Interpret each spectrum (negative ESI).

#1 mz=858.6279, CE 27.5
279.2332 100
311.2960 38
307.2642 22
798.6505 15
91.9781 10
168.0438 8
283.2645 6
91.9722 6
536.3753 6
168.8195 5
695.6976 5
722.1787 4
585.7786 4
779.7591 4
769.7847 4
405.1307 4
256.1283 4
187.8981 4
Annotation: Ion C47H89NO10P-, likely [M+HCOO]- of C46H88NO8P; structure open. RT 841 s.
Assigned peaks: 168.0438 C4H11NO4P- | 279.2332 C18H31O2- | 283.2645 C18H35O2- | 307.2642 C20H35O2- | 311.2960 C20H39O2- | 536.3753 C27H55NO7P-

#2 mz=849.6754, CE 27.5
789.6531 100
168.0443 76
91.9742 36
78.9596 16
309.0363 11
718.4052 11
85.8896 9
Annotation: [M+HCOO]- of SM 40:0;O3, C45H93N2O7P. RT 845 s.
Assigned peaks: 78.9596 O3P- | 168.0443 C4H11NO4P- | 789.6531 C44H90N2O7P- (C2H4O2 lost)

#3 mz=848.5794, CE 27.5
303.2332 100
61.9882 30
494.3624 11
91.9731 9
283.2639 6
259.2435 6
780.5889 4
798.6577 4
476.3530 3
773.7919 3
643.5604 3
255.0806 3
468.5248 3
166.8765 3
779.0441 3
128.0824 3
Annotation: The ion is C46H84NNaO9P-. Class: Glycerophospholipids. This ion alone may not settle the call. RT 906 s.
Assigned peaks: 283.2639 C18H35O2-

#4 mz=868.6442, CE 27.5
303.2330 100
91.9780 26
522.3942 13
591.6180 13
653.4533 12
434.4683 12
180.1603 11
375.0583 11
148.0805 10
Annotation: The ion is C49H91NO9P-. Class: Glycerophospholipids. RT 906 s.
Assigned peaks: 303.2330 C20H31O2- | 522.3942 C27H57NO6P-

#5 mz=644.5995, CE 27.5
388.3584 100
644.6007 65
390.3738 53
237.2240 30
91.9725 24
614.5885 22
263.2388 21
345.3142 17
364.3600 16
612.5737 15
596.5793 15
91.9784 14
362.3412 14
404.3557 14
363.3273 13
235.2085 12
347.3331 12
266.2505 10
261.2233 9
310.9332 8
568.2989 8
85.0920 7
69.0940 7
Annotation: The ion is C42H78NO3-. Class: Sphingolipids. RT 916 s.
Assigned peaks: 235.2085 C16H27O- | 237.2240 C16H29O- | 261.2233 C18H29O- | 263.2388 C18H31O- | 266.2505 C17H32NO- | 347.3331 C24H43O- | 362.3412 C24H44NO- | 363.3273 C24H43O2- | 364.3600 C24H46NO- | 388.3584 C26H46NO- | 390.3738 C26H48NO- | 404.3557 C26H46NO2- | 596.5793 C41H74NO- (CH4O2 lost) | 612.5737 C41H74NO2- (CH4O lost) | 614.5885 C41H76NO2- (CH2O lost) | 644.6007 C42H78NO3- precursor

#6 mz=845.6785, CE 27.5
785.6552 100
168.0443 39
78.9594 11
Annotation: Ion C47H94N2O8P-, likely [M+HCOO]- of C46H93N2O6P; structure open. Class: Sphingolipids. RT 969 s.
Assigned peaks: 78.9594 O3P- | 168.0443 C4H11NO4P- | 785.6552 C45H90N2O6P- (C2H4O2 lost)

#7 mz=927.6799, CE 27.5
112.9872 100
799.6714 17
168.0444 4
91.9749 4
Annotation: The ion is C49H97N2NaO10P-. This ion alone may not settle the call. RT 1013 s.

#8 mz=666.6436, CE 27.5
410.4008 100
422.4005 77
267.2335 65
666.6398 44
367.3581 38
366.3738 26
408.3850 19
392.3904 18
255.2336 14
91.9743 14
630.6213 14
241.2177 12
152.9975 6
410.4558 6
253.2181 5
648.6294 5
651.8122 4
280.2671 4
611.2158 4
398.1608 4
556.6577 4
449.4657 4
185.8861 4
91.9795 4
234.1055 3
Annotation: The ion is C42H84NO4-. Class: Sphingolipids. RT 1042 s.
Assigned peaks: 241.2177 C15H29O2- | 253.2181 C16H29O2- | 255.2336 C16H31O2- | 267.2335 C17H31O2- | 280.2671 C18H34NO- | 366.3738 C24H48NO- | 367.3581 C24H47O2- | 392.3904 C26H50NO- | 408.3850 C26H50NO2- | 410.4008 C26H52NO2- | 422.4005 C27H52NO2- | 630.6213 C42H80NO2- (2 H2O lost) | 648.6294 C42H82NO3- (H2O lost) | 666.6398 C42H84NO4- precursor

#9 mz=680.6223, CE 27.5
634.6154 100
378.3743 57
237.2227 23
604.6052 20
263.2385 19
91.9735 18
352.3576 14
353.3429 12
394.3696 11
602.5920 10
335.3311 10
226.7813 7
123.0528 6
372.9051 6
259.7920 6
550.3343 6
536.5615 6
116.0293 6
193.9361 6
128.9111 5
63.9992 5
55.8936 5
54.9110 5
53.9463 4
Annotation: The ion is C42H82NO5-. Class: Sphingolipids. RT 1042 s.
Assigned peaks: 237.2227 C16H29O- | 263.2385 C18H31O- | 335.3311 C23H43O- | 352.3576 C23H46NO- | 353.3429 C23H45O2- | 378.3743 C25H48NO- | 394.3696 C25H48NO2- | 602.5920 C40H76NO2- (C2H6O3 lost) | 604.6052 C40H78NO2- (C2H4O3 lost) | 634.6154 C41H80NO3- (CH2O2 lost)

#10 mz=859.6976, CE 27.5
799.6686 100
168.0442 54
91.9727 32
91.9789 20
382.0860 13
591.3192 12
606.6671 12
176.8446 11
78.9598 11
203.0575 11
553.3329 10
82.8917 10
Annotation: The ion is C48H96N2O8P-. RT 1053 s.
Assigned peaks: 78.9598 O3P- | 168.0442 C4H11NO4P- | 799.6686 C46H92N2O6P- (C2H4O2 lost)

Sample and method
Sample origin: Mus musculus
Mass spectrometer: Thermo Q Exactive Orbitrap
Study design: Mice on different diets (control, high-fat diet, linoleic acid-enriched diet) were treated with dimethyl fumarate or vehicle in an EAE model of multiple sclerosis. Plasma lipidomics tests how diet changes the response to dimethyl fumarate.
Medium: high-fat diet
Material: blood plasma
Treatment: dimethyl fumarate
Sample metadata: diet: HFD; chromatography: Reversed phase; Thermo Acclaim C30 (150 x 2.1mm,3um)
Dataset: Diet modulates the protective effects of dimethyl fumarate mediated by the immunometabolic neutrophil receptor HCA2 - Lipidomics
